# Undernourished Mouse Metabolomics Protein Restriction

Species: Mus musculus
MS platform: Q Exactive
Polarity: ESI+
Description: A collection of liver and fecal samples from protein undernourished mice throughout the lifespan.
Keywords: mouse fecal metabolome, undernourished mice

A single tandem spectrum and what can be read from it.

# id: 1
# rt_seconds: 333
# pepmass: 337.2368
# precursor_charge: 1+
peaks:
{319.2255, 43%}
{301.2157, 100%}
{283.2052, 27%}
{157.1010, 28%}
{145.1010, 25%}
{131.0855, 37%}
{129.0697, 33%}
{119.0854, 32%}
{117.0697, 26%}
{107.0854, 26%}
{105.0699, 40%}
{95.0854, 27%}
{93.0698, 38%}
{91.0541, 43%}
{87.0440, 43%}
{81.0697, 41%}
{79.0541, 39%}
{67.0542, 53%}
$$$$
The ion is C20H33O4+. (p = 1.00).
Possible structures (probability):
  30% dinoprost, CCCCCC(O)C=CC1C(O)CC(O)C1CC=CCCCC(=O)O as [M+H-H2O]+
  26% PGB1, CCCCCC(O)C=CC1=C(CCCCCCC(=O)O)C(=O)CC1 as [M+H]+
  4% Prostaglandin F2-alpha 1,11-lactone, CCCCCC(O)C=CC1C2CC(O)C1CC=CCCCC(=O)O2 as [M+H]+
  40% not listed
Peaks:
  319.2255: C20H31O3+ loss of H2O
  301.2157: C20H29O2+ loss of 2 H2O
  283.2052: C20H27O+ loss of 3 H2O
  157.1010: C12H13+ loss of C8H20O4
  145.1010: C11H13+ loss of C9H20O4
  131.0855: C10H11+
  129.0697: C10H9+
  119.0854: C9H11+
  117.0697: C9H9+
  107.0854: C8H11+
  105.0699: C8H9+
  95.0854: C7H11+
  93.0698: C7H9+
  91.0541: C7H7+
  87.0440: C4H7O2+
  81.0697: C6H9+
  79.0541: C6H7+
  67.0542: C5H7+
